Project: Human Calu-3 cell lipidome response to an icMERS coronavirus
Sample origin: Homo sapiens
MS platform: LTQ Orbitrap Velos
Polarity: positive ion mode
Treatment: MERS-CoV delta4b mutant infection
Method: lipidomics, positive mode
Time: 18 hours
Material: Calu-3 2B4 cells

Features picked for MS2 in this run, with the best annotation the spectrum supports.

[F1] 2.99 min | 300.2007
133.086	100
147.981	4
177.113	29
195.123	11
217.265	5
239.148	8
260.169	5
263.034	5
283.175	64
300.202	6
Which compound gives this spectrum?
Best structure, with high confidence: Hexaethylene glycol, OCCOCCOCCOCCOCCOCCO (C12H26O7, [M+NH4]+). Class: Organooxygen compounds. Estimated probability 0.98.
Possible structures for C12H26O7 [M+NH4]+ (probability): 0.98 Hexaethylene glycol, OCCOCCOCCOCCOCCOCCO; 0.02 not listed
Fragment ions: m/z 133.086 C6H13O3+ (piece *CCOCCOCCO); m/z 195.123 C8H19O5+ (piece *OCCOCCOCCOCCO); m/z 283.175 C12H27O7+ loss of NH3; m/z 300.202 C12H30NO7+ precursor

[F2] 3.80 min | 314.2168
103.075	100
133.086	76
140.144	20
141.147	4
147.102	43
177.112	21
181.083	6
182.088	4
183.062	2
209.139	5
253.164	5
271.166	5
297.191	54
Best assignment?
The ion is C13H32NO7+. Estimated probability 0.97.
Fragment ions: m/z 103.075 C5H11O2+; m/z 133.086 C6H13O3+; m/z 147.102 C7H15O3+; m/z 209.139 C9H21O5+; m/z 253.164 C11H25O6+ loss of C2H7NO; m/z 297.191 C13H29O7+ loss of NH3

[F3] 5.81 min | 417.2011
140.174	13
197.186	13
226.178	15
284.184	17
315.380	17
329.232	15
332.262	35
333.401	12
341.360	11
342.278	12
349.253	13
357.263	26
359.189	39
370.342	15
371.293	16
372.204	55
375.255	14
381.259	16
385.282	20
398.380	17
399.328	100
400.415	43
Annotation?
No confident match or formula.

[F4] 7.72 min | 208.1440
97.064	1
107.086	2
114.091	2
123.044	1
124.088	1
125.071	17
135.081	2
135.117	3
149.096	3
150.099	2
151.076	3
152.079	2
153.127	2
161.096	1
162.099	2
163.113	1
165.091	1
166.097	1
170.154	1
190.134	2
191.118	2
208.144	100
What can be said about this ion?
Likely formula C11H17N3O ([M+H]+, ion C11H18N3O+). Estimated probability 0.82.
Fragment ions: m/z 97.064 C6H9O+; m/z 107.086 C8H11+; m/z 114.091 C6H12NO+ loss of C5H6N2; m/z 124.088 C6H10N3+ loss of C5H8O; m/z 125.071 C6H9N2O+ loss of C5H9N; m/z 135.081 C9H11O+ loss of C2H7N3; m/z 135.117 C10H15+ loss of CH3N3O; m/z 149.096 C10H13O+ loss of CH5N3; m/z 153.127 C10H17O+ loss of CHN3; m/z 166.097 C8H12N3O+ loss of C3H6; m/z 190.134 C11H16N3+ loss of H2O; m/z 191.118 C11H15N2O+ loss of NH3; m/z 208.144 C11H18N3O+ precursor

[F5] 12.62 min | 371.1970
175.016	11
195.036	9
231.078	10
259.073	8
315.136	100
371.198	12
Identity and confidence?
Formula only (level 4): ion C19H32O5P+; adduct uncertain.
Fragment ions: m/z 175.016 C6H8O4P+; m/z 231.078 C10H16O4P+; m/z 259.073 C11H16O5P+; m/z 315.136 C15H24O5P+ loss of C4H8; m/z 371.198 C19H32O5P+ precursor

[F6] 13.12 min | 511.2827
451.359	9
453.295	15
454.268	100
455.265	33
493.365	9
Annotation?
Unassigned.

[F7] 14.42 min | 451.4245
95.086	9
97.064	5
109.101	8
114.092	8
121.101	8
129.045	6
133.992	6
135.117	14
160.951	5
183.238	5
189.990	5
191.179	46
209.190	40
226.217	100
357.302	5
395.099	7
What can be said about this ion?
The ion is C28H55N2O2+. Estimated probability 0.93.
Fragment ions: m/z 95.086 C7H11+; m/z 109.101 C8H13+; m/z 114.092 C6H12NO+; m/z 121.101 C9H13+; m/z 135.117 C10H15+; m/z 191.179 C14H23+; m/z 209.190 C14H25O+; m/z 226.217 C14H28NO+

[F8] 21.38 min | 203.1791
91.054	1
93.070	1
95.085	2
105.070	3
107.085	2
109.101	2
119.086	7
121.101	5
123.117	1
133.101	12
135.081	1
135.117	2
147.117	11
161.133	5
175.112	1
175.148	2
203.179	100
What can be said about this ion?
The ion is C15H23+. Estimated probability 1.00.
Fragment ions: m/z 91.054 C7H7+; m/z 93.070 C7H9+; m/z 95.085 C7H11+; m/z 105.070 C8H9+ loss of C7H14; m/z 107.085 C8H11+ loss of C7H12; m/z 109.101 C8H13+ loss of C7H10; m/z 119.086 C9H11+ loss of C6H12; m/z 121.101 C9H13+ loss of C6H10; m/z 123.117 C9H15+ loss of C6H8; m/z 133.101 C10H13+ loss of C5H10; m/z 135.117 C10H15+ loss of C5H8; m/z 147.117 C11H15+ loss of C4H8; m/z 161.133 C12H17+ loss of C3H6; m/z 175.148 C13H19+ loss of C2H4; m/z 203.179 C15H23+ precursor

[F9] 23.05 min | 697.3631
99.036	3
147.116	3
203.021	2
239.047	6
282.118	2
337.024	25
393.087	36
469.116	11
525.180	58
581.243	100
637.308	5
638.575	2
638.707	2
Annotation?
Ion C38H46FN8O4+; neutral C38H45FN8O4, RDBE 20; structure open.
Fragment ions: m/z 469.116 C23H14FN8O3+; m/z 525.180 C27H22FN8O3+; m/z 581.243 C31H30FN8O3+

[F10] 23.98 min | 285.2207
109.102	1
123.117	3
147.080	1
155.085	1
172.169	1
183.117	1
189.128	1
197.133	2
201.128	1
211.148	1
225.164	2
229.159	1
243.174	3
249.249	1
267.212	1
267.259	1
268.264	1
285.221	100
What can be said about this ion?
The ion is C20H29O+. Class: Prenol lipids. Estimated probability 1.00.
Fragment ions: m/z 109.102 C8H13+; m/z 123.117 C9H15+; m/z 147.080 C10H11O+; m/z 155.085 C12H11+; m/z 183.117 C14H15+; m/z 189.128 C13H17O+ loss of C7H12; m/z 197.133 C15H17+ loss of C5H12O; m/z 201.128 C14H17O+ loss of C6H12; m/z 211.148 C16H19+ loss of C4H10O; m/z 225.164 C17H21+ loss of C3H8O; m/z 229.159 C16H21O+ loss of C4H8; m/z 243.174 C17H23O+ loss of C3H6; m/z 267.212 C20H27+ loss of H2O; m/z 285.221 C20H29O+ precursor

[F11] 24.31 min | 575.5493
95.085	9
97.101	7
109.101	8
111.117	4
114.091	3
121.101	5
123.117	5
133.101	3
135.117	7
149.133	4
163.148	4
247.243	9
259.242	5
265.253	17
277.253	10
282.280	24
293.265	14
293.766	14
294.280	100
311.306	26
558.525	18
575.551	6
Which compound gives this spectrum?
Likely formula C37H70N2O2 ([M+H]+, ion C37H71N2O2+). Estimated probability 0.95.
Possible structures for C37H70N2O2 [M+H]+ (probability): 0.43 N-[[[(E)-octadec-9-enoyl]amino]methyl]octadec-9-enamide, CCCCCCCCC=CCCCCCCCC(=O)NCNC(=O)CCCCCCCC=CCCCCCCCC; 0.57 not listed
Fragment ions: m/z 95.085 C7H11+; m/z 97.101 C7H13+; m/z 109.101 C8H13+; m/z 111.117 C8H15+; m/z 121.101 C9H13+; m/z 123.117 C9H15+; m/z 135.117 C10H15+; m/z 149.133 C11H17+; m/z 247.243 C18H31+; m/z 259.242 C19H31+; m/z 265.253 C18H33O+; m/z 277.253 C19H33O+; m/z 282.280 C18H36NO+; m/z 294.280 C19H36NO+; m/z 311.306 C19H39N2O+; m/z 558.525 C37H68NO2+ loss of NH3; m/z 575.551 C37H71N2O2+ precursor

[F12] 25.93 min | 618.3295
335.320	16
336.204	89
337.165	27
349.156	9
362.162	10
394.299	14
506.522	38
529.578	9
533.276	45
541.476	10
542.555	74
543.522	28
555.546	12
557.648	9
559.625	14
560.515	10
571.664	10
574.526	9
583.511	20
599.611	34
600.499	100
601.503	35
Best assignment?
Unassigned.

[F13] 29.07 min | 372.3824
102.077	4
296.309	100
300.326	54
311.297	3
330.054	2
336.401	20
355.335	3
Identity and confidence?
The ion is C23H50NO2+. Estimated probability 0.99.
Fragment ions: m/z 300.326 C19H42NO+ loss of C4H8O

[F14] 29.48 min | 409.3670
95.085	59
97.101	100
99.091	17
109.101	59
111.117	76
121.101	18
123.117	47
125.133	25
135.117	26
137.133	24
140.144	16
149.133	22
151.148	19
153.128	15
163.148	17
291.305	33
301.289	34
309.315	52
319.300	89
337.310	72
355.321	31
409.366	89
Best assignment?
The ion is C26H49O3+. Estimated probability 0.93.
Fragment ions: m/z 95.085 C7H11+; m/z 97.101 C7H13+; m/z 109.101 C8H13+; m/z 111.117 C8H15+; m/z 121.101 C9H13+; m/z 123.117 C9H15+; m/z 125.133 C9H17+; m/z 135.117 C10H15+; m/z 137.133 C10H17+; m/z 149.133 C11H17+; m/z 151.148 C11H19+; m/z 153.128 C10H17O+; m/z 163.148 C12H19+; m/z 291.305 C21H39+; m/z 309.315 C21H41O+; m/z 319.300 C22H39O+ loss of C4H10O2; m/z 337.310 C22H41O2+ loss of C4H8O; m/z 355.321 C22H43O3+ loss of C4H6; m/z 409.366 C26H49O3+ precursor

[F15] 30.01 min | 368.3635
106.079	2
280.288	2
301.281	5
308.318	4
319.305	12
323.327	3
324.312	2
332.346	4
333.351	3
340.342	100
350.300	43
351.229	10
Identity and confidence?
Unassigned.

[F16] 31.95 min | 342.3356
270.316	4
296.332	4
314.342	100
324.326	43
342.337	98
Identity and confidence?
Likely formula C21H43NO2 ([M+H]+, ion C21H44NO2+). Estimated probability 0.89.
Fragment ions: m/z 314.342 C20H44NO+ loss of CO; m/z 324.326 C21H42NO+ loss of H2O; m/z 342.337 C21H44NO2+ precursor

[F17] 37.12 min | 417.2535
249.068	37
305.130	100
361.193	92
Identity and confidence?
Likely formula C25H37O3P ([M+H]+, ion C25H38O3P+). Class: Benzene and substituted derivatives. Estimated probability 0.90.
Possible structures for C25H37O3P [M+H]+ (probability): 0.08 CC(C)(C)c1ccc(OP(C)(=O)Oc2ccc(C(C)(C)C)cc2C(C)(C)C)cc1 (in silico); 0.05 Cc1ccc(OP(O)Oc2ccc(C(C)(C)C)cc2C(C)(C)C)c(C(C)(C)C)c1; 0.04 Cc1cc(C(C)(C)C)ccc1OP(O)Oc1ccc(C(C)(C)C)cc1C(C)(C)C; 0.83 not listed
Fragment ions: m/z 249.068 C13H14O3P+; m/z 305.130 C17H22O3P+; m/z 361.193 C21H30O3P+ loss of C4H8

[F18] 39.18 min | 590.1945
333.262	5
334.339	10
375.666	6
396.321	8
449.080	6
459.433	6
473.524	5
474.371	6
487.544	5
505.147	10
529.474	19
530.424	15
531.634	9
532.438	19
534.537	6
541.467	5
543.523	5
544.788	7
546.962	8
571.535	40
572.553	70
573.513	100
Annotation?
Unassigned.

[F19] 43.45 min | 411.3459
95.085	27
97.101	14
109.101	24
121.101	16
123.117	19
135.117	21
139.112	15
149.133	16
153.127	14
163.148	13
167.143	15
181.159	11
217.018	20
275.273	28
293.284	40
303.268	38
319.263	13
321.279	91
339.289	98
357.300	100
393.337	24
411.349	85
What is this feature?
Tentative composition C25H47O4+. Estimated probability 0.74.
Fragment ions: m/z 95.085 C7H11+; m/z 97.101 C7H13+; m/z 109.101 C8H13+; m/z 121.101 C9H13+; m/z 123.117 C9H15+; m/z 135.117 C10H15+; m/z 139.112 C9H15O+; m/z 149.133 C11H17+; m/z 153.127 C10H17O+; m/z 163.148 C12H19+; m/z 167.143 C11H19O+; m/z 181.159 C12H21O+; m/z 275.273 C20H35+; m/z 293.284 C20H37O+; m/z 321.279 C21H37O2+ loss of C4H10O2; m/z 339.289 C21H39O3+ loss of C4H8O; m/z 357.300 C21H41O4+ loss of C4H6; m/z 393.337 C25H45O3+ loss of H2O; m/z 411.349 C25H47O4+ precursor

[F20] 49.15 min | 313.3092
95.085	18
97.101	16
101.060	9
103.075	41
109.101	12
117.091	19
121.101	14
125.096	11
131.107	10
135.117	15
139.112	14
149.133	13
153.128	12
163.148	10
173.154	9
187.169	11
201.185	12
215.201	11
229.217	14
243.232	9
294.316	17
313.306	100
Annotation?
Likely formula C20H40O2 ([M+H]+, ion C20H41O2+). Class: Fatty Acyls. Estimated probability 0.98.
Possible structures for C20H40O2 [M+H]+ (probability): 0.27 Methyl nonadecanoate, CCCCCCCCCCCCCCCCCCC(=O)OC; 0.73 not listed
Fragment ions: m/z 95.085 C7H11+; m/z 97.101 C7H13+; m/z 101.060 C5H9O2+; m/z 103.075 C5H11O2+; m/z 109.101 C8H13+; m/z 117.091 C6H13O2+; m/z 121.101 C9H13+; m/z 125.096 C8H13O+; m/z 131.107 C7H15O2+; m/z 135.117 C10H15+; m/z 139.112 C9H15O+; m/z 149.133 C11H17+; m/z 153.128 C10H17O+; m/z 163.148 C12H19+; m/z 173.154 C10H21O2+; m/z 187.169 C11H23O2+; m/z 201.185 C12H25O2+; m/z 215.201 C13H27O2+ loss of C7H14; m/z 229.217 C14H29O2+ loss of C6H12; m/z 243.232 C15H31O2+ loss of C5H10

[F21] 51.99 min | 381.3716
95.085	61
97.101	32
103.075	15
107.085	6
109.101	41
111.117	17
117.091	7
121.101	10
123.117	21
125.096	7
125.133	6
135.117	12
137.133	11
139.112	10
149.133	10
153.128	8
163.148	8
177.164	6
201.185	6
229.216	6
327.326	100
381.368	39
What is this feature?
The ion is C25H49O2+. Class: Fatty Acyls. Estimated probability 0.93.
Fragment ions: m/z 95.085 C7H11+; m/z 97.101 C7H13+; m/z 103.075 C5H11O2+; m/z 107.085 C8H11+; m/z 109.101 C8H13+; m/z 111.117 C8H15+; m/z 117.091 C6H13O2+; m/z 121.101 C9H13+; m/z 123.117 C9H15+; m/z 125.096 C8H13O+; m/z 125.133 C9H17+; m/z 135.117 C10H15+; m/z 137.133 C10H17+; m/z 139.112 C9H15O+; m/z 149.133 C11H17+; m/z 153.128 C10H17O+; m/z 163.148 C12H19+; m/z 177.164 C13H21+; m/z 201.185 C12H25O2+; m/z 229.216 C14H29O2+; m/z 327.326 C21H43O2+ loss of C4H6

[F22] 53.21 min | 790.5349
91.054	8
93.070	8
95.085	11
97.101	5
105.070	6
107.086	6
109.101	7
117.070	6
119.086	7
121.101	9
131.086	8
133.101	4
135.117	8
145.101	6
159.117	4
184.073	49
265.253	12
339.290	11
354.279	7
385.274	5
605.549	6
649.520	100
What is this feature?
The ion is C45H77NO8P+. Class: Glycerophospholipids. Estimated probability 1.00.
Fragment ions: m/z 91.054 C7H7+; m/z 93.070 C7H9+; m/z 95.085 C7H11+; m/z 97.101 C7H13+; m/z 105.070 C8H9+; m/z 107.086 C8H11+; m/z 109.101 C8H13+; m/z 117.070 C9H9+; m/z 119.086 C9H11+; m/z 121.101 C9H13+; m/z 131.086 C10H11+; m/z 133.101 C10H13+; m/z 135.117 C10H15+; m/z 145.101 C11H13+; m/z 159.117 C12H15+; m/z 184.073 C5H15NO4P+; m/z 265.253 C18H33O+; m/z 339.290 C21H39O3+; m/z 354.279 C24H36NO+; m/z 385.274 C25H37O3+; m/z 605.549 C39H73O4+; m/z 649.520 C43H69O4+

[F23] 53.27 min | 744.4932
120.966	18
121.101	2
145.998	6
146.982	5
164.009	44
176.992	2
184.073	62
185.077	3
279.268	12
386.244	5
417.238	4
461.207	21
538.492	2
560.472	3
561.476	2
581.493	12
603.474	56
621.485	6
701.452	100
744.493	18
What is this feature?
The ion is C41H72NNaO7P+. Class: Glycerophospholipids. Estimated probability 0.96.
Fragment ions: m/z 145.998 C2H6NNaO3P+; m/z 146.982 C2H5NaO4P+; m/z 164.009 C2H8NNaO4P+; m/z 279.268 C19H35O+; m/z 386.244 C18H38NNaO4P+; m/z 461.207 C23H35NaO6P+; m/z 603.474 C39H64NaO3+; m/z 701.452 C39H67NaO7P+ loss of C2H5N; m/z 744.493 C41H72NNaO7P+ precursor

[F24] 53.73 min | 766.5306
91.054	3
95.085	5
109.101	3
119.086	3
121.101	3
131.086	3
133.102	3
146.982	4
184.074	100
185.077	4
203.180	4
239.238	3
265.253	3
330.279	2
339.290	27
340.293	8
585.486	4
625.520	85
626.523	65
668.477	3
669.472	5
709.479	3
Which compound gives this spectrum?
Likely formula C43H76NO8P ([M+H]+, ion C43H77NO8P+). Class: Glycerophospholipids. Estimated probability 0.95.
Fragment ions: m/z 95.085 C7H11+; m/z 184.074 C5H15NO4P+; m/z 203.180 C15H23+; m/z 339.290 C21H39O3+; m/z 585.486 C38H65O4+; m/z 625.520 C41H69O4+

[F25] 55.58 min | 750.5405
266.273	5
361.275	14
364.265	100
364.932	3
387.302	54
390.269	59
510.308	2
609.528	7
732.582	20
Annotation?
Lipid PE O-38:6 (C43H76NO7P, [M+H]+); chains and positions are not fixed. Estimated probability 0.96.
Fragment ions: m/z 361.275 C23H37O3+; m/z 364.265 C25H34NO+; m/z 387.302 C22H44O3P+
